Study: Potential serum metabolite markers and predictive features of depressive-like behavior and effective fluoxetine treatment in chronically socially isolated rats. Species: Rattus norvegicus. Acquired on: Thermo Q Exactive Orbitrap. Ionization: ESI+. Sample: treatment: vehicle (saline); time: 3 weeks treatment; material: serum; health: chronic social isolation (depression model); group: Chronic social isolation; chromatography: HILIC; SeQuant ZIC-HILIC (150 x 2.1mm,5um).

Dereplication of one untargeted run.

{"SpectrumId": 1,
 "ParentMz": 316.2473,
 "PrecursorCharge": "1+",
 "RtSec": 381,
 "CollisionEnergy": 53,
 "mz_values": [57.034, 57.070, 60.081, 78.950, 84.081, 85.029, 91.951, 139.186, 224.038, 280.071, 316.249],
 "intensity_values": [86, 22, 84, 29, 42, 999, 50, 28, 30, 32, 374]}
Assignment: Lipid CAR 10:0 (C17H33NO4, [M+H]+), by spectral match. The spectrum gives chain length, not branching or attachment site. Belongs to acylcarnitine.
Annotated peaks: 57.034 C3H5O+; 57.070 C4H9+; 60.081 C3H10N+; 84.081 C5H10N+; 85.029 C4H5O2+; 316.249 C17H34NO4+ (precursor)

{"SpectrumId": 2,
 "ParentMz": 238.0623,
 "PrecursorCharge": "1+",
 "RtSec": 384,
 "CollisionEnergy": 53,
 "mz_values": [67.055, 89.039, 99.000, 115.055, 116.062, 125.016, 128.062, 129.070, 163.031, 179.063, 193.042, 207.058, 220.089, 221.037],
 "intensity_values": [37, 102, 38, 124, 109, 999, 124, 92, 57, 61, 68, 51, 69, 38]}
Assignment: Ion formula C12H13ClNO2+; adduct and structure open.
Annotated peaks: 89.039 C7H5+; 115.055 C9H7+; 116.062 C9H8+•; 125.016 C7H6Cl+; 128.062 C10H8+•; 129.070 C10H9+; 163.031 C10H8Cl+ (C2H5NO2 lost); 179.063 C11H12Cl+ (CHNO2 lost); 193.042 C11H10ClO+ (CH3NO lost)

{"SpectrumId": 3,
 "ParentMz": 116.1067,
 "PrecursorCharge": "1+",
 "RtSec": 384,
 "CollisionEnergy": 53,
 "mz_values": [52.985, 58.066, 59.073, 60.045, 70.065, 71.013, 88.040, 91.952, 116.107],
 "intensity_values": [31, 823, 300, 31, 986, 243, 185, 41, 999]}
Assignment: Ion formula C6H14NO+; adduct and structure open.
Annotated peaks: 58.066 C3H8N+ (C3H6O lost); 70.065 C4H8N+ (C2H6O lost); 116.107 C6H14NO+ (precursor)

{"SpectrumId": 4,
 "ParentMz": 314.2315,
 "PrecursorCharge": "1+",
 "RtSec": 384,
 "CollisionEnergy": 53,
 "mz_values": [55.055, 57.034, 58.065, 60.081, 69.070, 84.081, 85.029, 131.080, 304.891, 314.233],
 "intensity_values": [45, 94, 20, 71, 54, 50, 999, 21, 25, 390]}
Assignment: Ion formula C17H32NO4+; adduct and structure open. Likely class: Fatty Acyls.
Annotated peaks: 55.055 C4H7+; 57.034 C3H5O+; 60.081 C3H10N+; 69.070 C5H9+; 84.081 C5H10N+; 85.029 C4H5O2+; 314.233 C17H32NO4+ (precursor)

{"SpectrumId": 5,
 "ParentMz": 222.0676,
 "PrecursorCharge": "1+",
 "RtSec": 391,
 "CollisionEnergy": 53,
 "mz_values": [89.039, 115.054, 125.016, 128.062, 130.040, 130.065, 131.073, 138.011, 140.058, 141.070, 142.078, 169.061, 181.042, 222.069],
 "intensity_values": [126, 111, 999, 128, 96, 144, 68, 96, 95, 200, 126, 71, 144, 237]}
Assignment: Ion formula C12H13ClNO+; adduct and structure open.
Annotated peaks: 89.039 C7H5+; 115.054 C9H7+; 125.016 C7H6Cl+ (C5H7NO lost); 128.062 C10H8+•; 130.065 C9H8N+ (C3H5ClO lost); 138.011 C7H5ClN+ (C5H8O lost); 141.070 C11H9+ (CH4ClNO lost); 142.078 C11H10+•; 181.042 C10H10ClO+ (C2H3N lost); 222.069 C12H13ClNO+ (precursor)

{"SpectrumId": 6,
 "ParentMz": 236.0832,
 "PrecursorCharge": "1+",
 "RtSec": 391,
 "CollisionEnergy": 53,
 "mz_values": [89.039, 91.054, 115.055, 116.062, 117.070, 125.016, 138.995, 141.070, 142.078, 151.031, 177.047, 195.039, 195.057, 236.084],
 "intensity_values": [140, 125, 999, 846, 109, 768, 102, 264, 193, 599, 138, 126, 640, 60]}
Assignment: Ion formula C13H15ClNO+; adduct and structure open.
Annotated peaks: 89.039 C7H5+; 91.054 C7H7+; 115.055 C9H7+; 116.062 C9H8+•; 117.070 C9H9+; 125.016 C7H6Cl+; 138.995 C7H4ClO+ (C6H11N lost); 141.070 C11H9+ (C2H6ClNO lost); 142.078 C11H10+•; 151.031 C9H8Cl+ (C4H7NO lost); 177.047 C11H10Cl+ (C2H5NO lost); 195.057 C11H12ClO+ (C2H3N lost); 236.084 C13H15ClNO+ (precursor)

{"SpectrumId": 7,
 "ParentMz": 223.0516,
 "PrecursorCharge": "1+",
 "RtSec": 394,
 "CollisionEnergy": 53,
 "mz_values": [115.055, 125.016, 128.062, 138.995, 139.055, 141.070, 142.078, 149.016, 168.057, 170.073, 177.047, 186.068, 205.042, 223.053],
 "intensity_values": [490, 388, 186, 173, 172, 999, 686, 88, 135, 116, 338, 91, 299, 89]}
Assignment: Ion formula C12H12ClO2+; adduct and structure open.
Annotated peaks: 115.055 C9H7+; 125.016 C7H6Cl+ (C5H6O2 lost); 128.062 C10H8+•; 138.995 C7H4ClO+ (C5H8O lost); 139.055 C11H7+ (CH5ClO2 lost); 141.070 C11H9+ (CH3ClO2 lost); 142.078 C11H10+•; 149.016 C9H6Cl+ (C3H6O2 lost); 170.073 C12H10O+•; 177.047 C11H10Cl+ (CH2O2 lost); 205.042 C12H10ClO+ (H2O lost); 223.053 C12H12ClO2+ (precursor)

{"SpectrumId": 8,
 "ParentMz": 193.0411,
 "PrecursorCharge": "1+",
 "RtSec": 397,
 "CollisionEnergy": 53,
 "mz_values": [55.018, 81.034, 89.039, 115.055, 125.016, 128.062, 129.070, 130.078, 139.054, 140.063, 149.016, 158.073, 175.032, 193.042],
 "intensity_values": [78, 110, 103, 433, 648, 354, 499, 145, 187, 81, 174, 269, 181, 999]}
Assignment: Ion formula C11H10ClO+; adduct and structure open.
Annotated peaks: 55.018 C3H3O+; 81.034 C5H5O+; 89.039 C7H5+; 115.055 C9H7+ (C2H3ClO lost); 125.016 C7H6Cl+ (C4H4O lost); 128.062 C10H8+•; 129.070 C10H9+ (CHClO lost); 130.078 C10H10+•; 139.054 C11H7+ (H3ClO lost); 140.063 C11H8+•; 149.016 C9H6Cl+ (C2H4O lost); 158.073 C11H10O+•; 175.032 C11H8Cl+ (H2O lost); 193.042 C11H10ClO+ (precursor)

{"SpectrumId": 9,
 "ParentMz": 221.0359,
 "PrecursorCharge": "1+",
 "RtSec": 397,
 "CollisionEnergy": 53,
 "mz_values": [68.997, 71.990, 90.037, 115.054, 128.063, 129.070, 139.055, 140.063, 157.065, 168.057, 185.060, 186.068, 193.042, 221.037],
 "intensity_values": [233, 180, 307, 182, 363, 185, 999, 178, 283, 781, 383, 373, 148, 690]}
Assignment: Ion formula C12H10ClO2+; adduct and structure open.
Annotated peaks: 68.997 C3HO2+; 115.054 C9H7+; 128.063 C10H8+•; 129.070 C10H9+ (C2HClO2 lost); 139.055 C11H7+ (CH3ClO2 lost); 140.063 C11H8+•; 157.065 C11H9O+ (CHClO lost); 168.057 C12H8O+•; 185.060 C12H9O2+ (HCl lost); 186.068 C12H10O2+•; 193.042 C11H10ClO+ (CO lost); 221.037 C12H10ClO2+ (precursor)

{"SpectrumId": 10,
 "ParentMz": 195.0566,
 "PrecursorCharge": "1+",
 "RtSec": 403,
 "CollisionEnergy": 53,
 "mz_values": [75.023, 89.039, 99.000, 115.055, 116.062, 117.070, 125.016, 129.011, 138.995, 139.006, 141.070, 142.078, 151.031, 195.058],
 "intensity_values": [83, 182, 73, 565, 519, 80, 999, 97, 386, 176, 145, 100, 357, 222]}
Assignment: Ion formula C11H12ClO+; adduct and structure open.
Annotated peaks: 89.039 C7H5+; 99.000 C5H4Cl+ (C6H8O lost); 115.055 C9H7+ (C2H5ClO lost); 116.062 C9H8+•; 117.070 C9H9+ (C2H3ClO lost); 125.016 C7H6Cl+ (C4H6O lost); 129.011 C6H6ClO+ (C5H6 lost); 138.995 C7H4ClO+ (C4H8 lost); 141.070 C11H9+ (H3ClO lost); 142.078 C11H10+•; 151.031 C9H8Cl+ (C2H4O lost); 195.058 C11H12ClO+ (precursor)

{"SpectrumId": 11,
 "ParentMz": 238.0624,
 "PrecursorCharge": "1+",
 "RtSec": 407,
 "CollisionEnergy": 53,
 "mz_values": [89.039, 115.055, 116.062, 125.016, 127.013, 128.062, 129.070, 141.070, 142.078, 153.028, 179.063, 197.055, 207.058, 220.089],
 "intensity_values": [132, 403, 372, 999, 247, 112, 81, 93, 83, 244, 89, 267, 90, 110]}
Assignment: Ion formula C12H13ClNO2+; adduct and structure open. Likely class: Benzene and substituted derivatives.
Annotated peaks: 89.039 C7H5+; 115.055 C9H7+; 116.062 C9H8+•; 125.016 C7H6Cl+; 128.062 C10H8+•; 129.070 C10H9+; 141.070 C11H9+ (CH4ClNO2 lost); 179.063 C11H12Cl+ (CHNO2 lost)

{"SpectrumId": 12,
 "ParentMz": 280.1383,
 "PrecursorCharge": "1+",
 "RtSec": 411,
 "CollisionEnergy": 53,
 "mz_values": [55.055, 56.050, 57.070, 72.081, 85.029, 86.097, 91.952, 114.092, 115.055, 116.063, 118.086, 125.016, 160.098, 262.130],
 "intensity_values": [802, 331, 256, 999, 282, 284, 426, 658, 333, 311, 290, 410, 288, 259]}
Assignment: Likely formula C11H21NO7 ([M+H]+, ion C11H22NO7+).
Candidates for C11H21NO7 [M+H]+, with the chance of each: CC(C)C(NC1OC(CO)C(O)C(O)C1O)C(=O)O (0.15); CC(C)C(NC(C=O)C(O)C(O)C(O)CO)C(=O)O (0.12); Fructosyl valine, CC(C)C(NC1(CO)OC(CO)C(O)C1O)C(=O)O (0.04); CC(C)C(N)C(=O)OC(C=O)C(O)C(O)C(O)CO (0.03); not listed (0.66)
Annotated peaks: 55.055 C4H7+; 56.050 C3H6N+; 57.070 C4H9+; 72.081 C4H10N+; 85.029 C4H5O2+; 86.097 C5H12N+; 114.092 C6H12NO+; 115.055 C9H7+; 116.063 C9H8+•; 118.086 C5H12NO2+; 160.098 C7H14NO3+; 262.130 C11H20NO6+ (H2O lost)

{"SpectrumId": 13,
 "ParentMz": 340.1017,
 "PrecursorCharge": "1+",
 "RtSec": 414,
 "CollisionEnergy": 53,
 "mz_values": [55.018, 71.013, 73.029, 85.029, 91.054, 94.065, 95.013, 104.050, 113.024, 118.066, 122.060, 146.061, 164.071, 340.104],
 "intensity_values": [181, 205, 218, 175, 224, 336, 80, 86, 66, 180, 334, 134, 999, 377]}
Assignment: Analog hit: Acetaminophen glucuronide | CC(=O)Nc1ccc(OC2OC(C(=O)O)C(O)C(O)C2O)cc1 | [M+H]+ | delta +12.0000 | +C. Formula C15H17NO8, [M+H]+. Treat the relationship as a lead only.
Annotated peaks: 55.018 C3H3O+; 71.013 C3H3O2+; 73.029 C3H5O2+; 85.029 C4H5O2+; 94.065 C6H8N+; 95.013 C5H3O2+; 104.050 C7H6N+; 113.024 C5H5O3+; 122.060 C7H8NO+; 146.061 C9H8NO+; 164.071 C9H10NO2+; 340.104 C15H18NO8+ (precursor)

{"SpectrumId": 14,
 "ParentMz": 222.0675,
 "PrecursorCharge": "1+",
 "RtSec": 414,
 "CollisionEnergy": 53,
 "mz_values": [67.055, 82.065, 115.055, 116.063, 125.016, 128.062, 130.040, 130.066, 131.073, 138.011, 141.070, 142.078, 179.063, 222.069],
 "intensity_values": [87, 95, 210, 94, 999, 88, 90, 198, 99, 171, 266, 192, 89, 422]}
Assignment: Ion formula C12H13ClNO+; adduct and structure open.
Annotated peaks: 67.055 C5H7+; 82.065 C5H8N+; 115.055 C9H7+; 125.016 C7H6Cl+ (C5H7NO lost); 130.066 C9H8N+ (C3H5ClO lost); 138.011 C7H5ClN+ (C5H8O lost); 141.070 C11H9+ (CH4ClNO lost); 142.078 C11H10+•; 179.063 C11H12Cl+ (HNCO lost); 222.069 C12H13ClNO+ (precursor)

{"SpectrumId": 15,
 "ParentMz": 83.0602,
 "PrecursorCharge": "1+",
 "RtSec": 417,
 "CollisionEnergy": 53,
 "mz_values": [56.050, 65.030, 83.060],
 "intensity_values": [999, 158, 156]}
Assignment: Ion formula C4H7N2+; adduct and structure open.
Candidates for C4H6N2 [M+H]+, with the chance of each: Fomepizole, Cc1cn[nH]c1 (0.21); 1-Methylimidazole, Cn1ccnc1 (0.06); not listed (0.73)
Annotated peaks: 56.050 C3H6N+ (HCN lost); 83.060 C4H7N2+ (precursor)

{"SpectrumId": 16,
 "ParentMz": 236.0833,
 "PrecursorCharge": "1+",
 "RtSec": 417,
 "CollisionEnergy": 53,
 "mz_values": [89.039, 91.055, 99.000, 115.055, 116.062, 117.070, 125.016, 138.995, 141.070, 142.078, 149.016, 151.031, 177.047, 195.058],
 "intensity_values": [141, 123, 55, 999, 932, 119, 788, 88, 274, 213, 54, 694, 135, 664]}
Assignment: Ion formula C13H15ClNO+; adduct and structure open.
Annotated peaks: 89.039 C7H5+; 91.055 C7H7+; 99.000 C5H4Cl+; 115.055 C9H7+; 116.062 C9H8+•; 117.070 C9H9+; 125.016 C7H6Cl+; 138.995 C7H4ClO+ (C6H11N lost); 141.070 C11H9+ (C2H6ClNO lost); 142.078 C11H10+•; 149.016 C9H6Cl+ (C4H9NO lost); 151.031 C9H8Cl+ (C4H7NO lost); 177.047 C11H10Cl+ (C2H5NO lost); 195.058 C11H12ClO+ (C2H3N lost)

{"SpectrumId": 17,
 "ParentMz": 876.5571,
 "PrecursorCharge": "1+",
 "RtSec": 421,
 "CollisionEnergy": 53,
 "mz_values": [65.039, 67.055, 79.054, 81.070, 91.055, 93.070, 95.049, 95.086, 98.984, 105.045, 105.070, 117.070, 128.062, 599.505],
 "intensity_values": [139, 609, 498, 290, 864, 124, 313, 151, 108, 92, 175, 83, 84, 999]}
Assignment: Level 3: PI 36:4 | C45H79O13P | [M+NH4]+. Only the total of carbons and double bonds is known.
Annotated peaks: 65.039 C5H5+; 67.055 C5H7+; 79.054 C6H7+; 81.070 C6H9+; 91.055 C7H7+; 93.070 C7H9+; 95.049 C6H7O+; 95.086 C7H11+; 98.984 H4O4P+; 105.070 C8H9+; 117.070 C9H9+; 599.505 C39H67O4+

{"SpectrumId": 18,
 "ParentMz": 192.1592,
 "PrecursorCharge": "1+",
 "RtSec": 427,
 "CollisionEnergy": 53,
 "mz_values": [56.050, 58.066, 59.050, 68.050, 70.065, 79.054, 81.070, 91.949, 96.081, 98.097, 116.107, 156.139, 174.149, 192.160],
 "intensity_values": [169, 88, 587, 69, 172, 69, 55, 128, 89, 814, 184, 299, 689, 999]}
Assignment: Putatively Triisopropanolamine (C9H21NO3, [M+H]+): CC(O)CN(CC(C)O)CC(C)O.
Annotated peaks: 56.050 C3H6N+; 58.066 C3H8N+; 59.050 C3H7O+; 68.050 C4H6N+; 70.065 C4H8N+; 79.054 C6H7+; 81.070 C6H9+; 96.081 C6H10N+ (C3H12O3 lost); 98.097 C6H12N+ (C3H10O3 lost); 116.107 C6H14NO+ (C3H8O2 lost); 156.139 C9H18NO+ (2 H2O lost); 174.149 C9H20NO2+ (H2O lost); 192.160 C9H22NO3+ (precursor)

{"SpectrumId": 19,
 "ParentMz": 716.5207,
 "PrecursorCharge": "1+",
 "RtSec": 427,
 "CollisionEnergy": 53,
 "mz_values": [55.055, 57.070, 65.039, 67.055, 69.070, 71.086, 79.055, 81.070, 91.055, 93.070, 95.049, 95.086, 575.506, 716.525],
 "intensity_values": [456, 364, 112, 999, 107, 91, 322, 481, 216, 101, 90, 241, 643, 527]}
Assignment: Level 3: PE 34:2 | C39H74NO8P | [M+H]+.
Annotated peaks: 55.055 C4H7+; 57.070 C4H9+; 65.039 C5H5+; 67.055 C5H7+; 69.070 C5H9+; 71.086 C5H11+; 79.055 C6H7+; 81.070 C6H9+; 91.055 C7H7+; 93.070 C7H9+; 95.049 C6H7O+; 95.086 C7H11+; 575.506 C37H67O4+; 716.525 C39H75NO8P+ (precursor)

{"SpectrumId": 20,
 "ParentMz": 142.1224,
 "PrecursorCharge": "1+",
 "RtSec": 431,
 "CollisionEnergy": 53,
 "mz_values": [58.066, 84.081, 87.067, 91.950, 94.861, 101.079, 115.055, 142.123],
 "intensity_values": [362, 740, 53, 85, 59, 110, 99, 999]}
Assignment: Ion formula C8H16NO+; adduct and structure open.
Annotated peaks: 58.066 C3H8N+ (C5H8O lost); 84.081 C5H10N+ (C3H6O lost); 142.123 C8H16NO+ (precursor)

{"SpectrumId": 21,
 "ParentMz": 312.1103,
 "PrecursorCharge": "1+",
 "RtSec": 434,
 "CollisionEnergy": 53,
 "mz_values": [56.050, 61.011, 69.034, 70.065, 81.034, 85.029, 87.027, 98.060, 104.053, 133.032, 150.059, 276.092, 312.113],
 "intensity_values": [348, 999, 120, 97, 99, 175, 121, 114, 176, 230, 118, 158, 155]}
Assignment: Ion formula C11H22NO7S+; adduct and structure open.
Annotated peaks: 56.050 C3H6N+; 61.011 C2H5S+; 69.034 C4H5O+; 70.065 C4H8N+; 81.034 C5H5O+; 85.029 C4H5O2+; 87.027 C4H7S+; 98.060 C5H8NO+; 104.053 C4H10NS+; 133.032 C5H9O2S+; 150.059 C5H12NO2S+; 312.113 C11H22NO7S+ (precursor)

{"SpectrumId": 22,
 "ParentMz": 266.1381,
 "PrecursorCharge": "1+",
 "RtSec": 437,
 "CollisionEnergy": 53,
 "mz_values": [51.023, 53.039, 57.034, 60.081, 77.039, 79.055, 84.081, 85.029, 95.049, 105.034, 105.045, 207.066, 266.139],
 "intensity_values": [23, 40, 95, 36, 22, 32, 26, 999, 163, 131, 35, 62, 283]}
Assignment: Ion formula C14H20NO4+; adduct and structure open.
Annotated peaks: 57.034 C3H5O+; 85.029 C4H5O2+; 95.049 C6H7O+; 105.034 C7H5O+; 207.066 C11H11O4+ (C3H9N lost); 266.139 C14H20NO4+ (precursor)

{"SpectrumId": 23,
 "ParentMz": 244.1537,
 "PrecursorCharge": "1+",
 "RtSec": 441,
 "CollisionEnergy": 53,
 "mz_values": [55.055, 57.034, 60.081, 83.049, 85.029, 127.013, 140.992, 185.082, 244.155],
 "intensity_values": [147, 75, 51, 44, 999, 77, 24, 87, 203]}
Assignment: C12H22NO4, seen as [M]+: CAR 5:1.
Annotated peaks: 55.055 C4H7+; 57.034 C3H5O+; 60.081 C3H10N+; 83.049 C5H7O+; 85.029 C4H5O2+; 244.155 C12H22NO4+ (precursor)

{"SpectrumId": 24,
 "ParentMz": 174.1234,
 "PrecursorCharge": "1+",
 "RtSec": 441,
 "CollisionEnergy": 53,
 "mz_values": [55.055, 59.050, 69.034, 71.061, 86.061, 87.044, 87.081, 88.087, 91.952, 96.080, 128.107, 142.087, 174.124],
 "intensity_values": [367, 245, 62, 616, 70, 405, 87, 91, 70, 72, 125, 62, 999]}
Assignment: Ion formula C7H16N3O2+; adduct and structure open.
Annotated peaks: 55.055 C4H7+; 59.050 C3H7O+; 69.034 C4H5O+; 71.061 C3H7N2+; 86.061 C4H8NO+ (C3H8N2O lost); 87.044 C4H7O2+ (C3H9N3 lost); 87.081 C5H11O+ (C2H5N3O lost); 88.087 C3H10N3+ (C4H6O2 lost); 96.080 C6H10N+ (CH6N2O2 lost); 174.124 C7H16N3O2+ (precursor)

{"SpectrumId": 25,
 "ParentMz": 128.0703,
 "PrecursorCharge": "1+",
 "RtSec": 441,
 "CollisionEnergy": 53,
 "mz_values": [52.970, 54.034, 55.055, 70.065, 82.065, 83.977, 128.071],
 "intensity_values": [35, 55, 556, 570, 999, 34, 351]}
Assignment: Ion formula C6H10NO2+; adduct and structure open. Possibly formed in the source.
Annotated peaks: 54.034 C3H4N+ (C3H6O2 lost); 55.055 C4H7+ (C2H3NO2 lost); 70.065 C4H8N+ (C2H2O2 lost); 82.065 C5H8N+ (CH2O2 lost); 128.071 C6H10NO2+ (precursor)

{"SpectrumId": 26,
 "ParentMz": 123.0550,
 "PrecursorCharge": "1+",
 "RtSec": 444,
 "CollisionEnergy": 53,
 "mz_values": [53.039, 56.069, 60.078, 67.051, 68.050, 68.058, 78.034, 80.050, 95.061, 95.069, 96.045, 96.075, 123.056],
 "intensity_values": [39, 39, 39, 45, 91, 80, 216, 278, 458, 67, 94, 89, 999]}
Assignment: Likely formula C6H6N2O ([M+H]+, ion C6H7N2O+).
Candidates for C6H6N2O [M+H]+, with the chance of each: Nicotinamide, NC(=O)c1cccnc1 (0.07); 2-amino-4-iminocyclohexa-2,5-dien-1-one, N=C1C=CC(=O)C(N)=C1 (0.06); Isonicotinamide, NC(=O)c1ccncc1 (0.06); 4,5-dihydro-1H-pyrrolo[3,4-b]pyrrol-6-one, O=C1NCc2cc[nH]c21 (0.03); not listed (0.78)
Annotated peaks: 53.039 C4H5+ (C2H2N2O lost); 68.050 C4H6N+ (C2HNO lost); 78.034 C5H4N+ (CH3NO lost); 80.050 C5H6N+ (HNCO lost); 95.061 C5H7N2+ (CO lost); 96.045 C5H6NO+ (HCN lost); 123.056 C6H7N2O+ (precursor)

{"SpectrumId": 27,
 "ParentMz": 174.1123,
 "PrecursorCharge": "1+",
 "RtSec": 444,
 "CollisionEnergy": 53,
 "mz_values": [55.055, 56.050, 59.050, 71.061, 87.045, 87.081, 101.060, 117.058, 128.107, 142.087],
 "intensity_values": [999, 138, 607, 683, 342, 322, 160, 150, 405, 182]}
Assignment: Ion formula C8H16NO3+; adduct and structure open.
Annotated peaks: 55.055 C4H7+; 56.050 C3H6N+; 59.050 C3H7O+; 87.045 C4H7O2+ (C4H9NO lost); 87.081 C5H11O+ (C3H5NO2 lost); 101.060 C5H9O2+ (C3H7NO lost); 128.107 C7H14NO+ (CH2O2 lost); 142.087 C7H12NO2+ (CH4O lost)

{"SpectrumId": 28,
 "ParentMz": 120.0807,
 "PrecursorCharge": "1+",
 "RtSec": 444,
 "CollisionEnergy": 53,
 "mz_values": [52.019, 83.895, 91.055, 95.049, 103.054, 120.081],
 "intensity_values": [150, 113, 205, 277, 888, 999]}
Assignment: Ion formula C8H10N+; adduct and structure open.
Annotated peaks: 52.019 C3H2N+ (C5H8 lost); 91.055 C7H7+ (CH3N lost); 103.054 C8H7+ (NH3 lost); 120.081 C8H10N+ (precursor)

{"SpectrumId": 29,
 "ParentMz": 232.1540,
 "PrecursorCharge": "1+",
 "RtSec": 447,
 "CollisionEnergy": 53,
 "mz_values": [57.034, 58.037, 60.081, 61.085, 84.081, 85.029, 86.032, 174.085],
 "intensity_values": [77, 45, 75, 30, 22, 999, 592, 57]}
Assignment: [M+H]+ of CAR 4:0, C11H21NO4; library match, given at the level the spectrum supports. Class: acylcarnitine.
Annotated peaks: 57.034 C3H5O+; 60.081 C3H10N+; 84.081 C5H10N+; 85.029 C4H5O2+

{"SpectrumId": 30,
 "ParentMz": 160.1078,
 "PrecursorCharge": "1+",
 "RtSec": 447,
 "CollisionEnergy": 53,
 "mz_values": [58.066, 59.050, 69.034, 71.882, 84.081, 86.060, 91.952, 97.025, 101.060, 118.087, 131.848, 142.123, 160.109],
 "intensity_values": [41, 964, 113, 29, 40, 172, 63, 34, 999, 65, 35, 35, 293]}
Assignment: Likely formula C6H13N3O2 ([M+H]+, ion C6H14N3O2+). Likely class: Carboxylic acids and derivatives.
Candidates for C6H13N3O2 [M+H]+, with the chance of each: Guanidinobutyric acid methyl ester, COC(=O)CCCNC(=N)N (0.49); not listed (0.51)
Annotated peaks: 58.066 C3H8N+; 59.050 C3H7O+; 69.034 C4H5O+ (C2H9N3O lost); 84.081 C5H10N+ (CH4N2O2 lost); 86.060 C4H8NO+ (C2H6N2O lost); 101.060 C5H9O2+ (CH5N3 lost); 118.087 C5H12NO2+ (CH2N2 lost); 160.109 C6H14N3O2+ (precursor)

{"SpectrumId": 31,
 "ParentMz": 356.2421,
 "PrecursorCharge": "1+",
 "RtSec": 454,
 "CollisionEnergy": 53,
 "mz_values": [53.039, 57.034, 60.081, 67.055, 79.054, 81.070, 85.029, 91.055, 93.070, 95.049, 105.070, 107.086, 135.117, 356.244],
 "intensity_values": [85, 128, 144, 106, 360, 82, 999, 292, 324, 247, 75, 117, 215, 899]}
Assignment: Level 3: CAR 12:2;O | C19H33NO5 | [M+H]+.
Annotated peaks: 53.039 C4H5+; 57.034 C3H5O+; 60.081 C3H10N+; 67.055 C5H7+; 79.054 C6H7+; 81.070 C6H9+; 85.029 C4H5O2+; 91.055 C7H7+; 93.070 C7H9+; 95.049 C6H7O+; 105.070 C8H9+; 107.086 C8H11+; 135.117 C10H15+; 356.244 C19H34NO5+ (precursor)

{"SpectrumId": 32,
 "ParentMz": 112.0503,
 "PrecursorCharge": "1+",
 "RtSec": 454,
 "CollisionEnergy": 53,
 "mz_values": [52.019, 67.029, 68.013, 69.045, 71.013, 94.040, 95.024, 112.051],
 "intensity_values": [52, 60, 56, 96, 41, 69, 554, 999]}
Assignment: Putatively Cytosine (C4H5N3O, [M+H]+): Nc1ccnc(=O)[nH]1. Compound class: Organoheterocyclic compounds > Diazines.
Annotated peaks: 52.019 C3H2N+ (CH4N2O lost); 67.029 C3H3N2+ (CH3NO lost); 68.013 C3H2NO+ (CH4N2 lost); 69.045 C3H5N2+ (HNCO lost); 94.040 C4H4N3+ (H2O lost); 95.024 C4H3N2O+ (NH3 lost); 112.051 C4H6N3O+ (precursor)

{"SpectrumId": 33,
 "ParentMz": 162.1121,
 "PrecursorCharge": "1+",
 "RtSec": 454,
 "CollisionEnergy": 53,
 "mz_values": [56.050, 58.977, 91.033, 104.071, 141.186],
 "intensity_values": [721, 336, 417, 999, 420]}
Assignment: Ion formula C7H16NO3+; adduct and structure open.
Annotated peaks: 56.050 C3H6N+; 104.071 C4H10NO2+ (C3H6O lost)
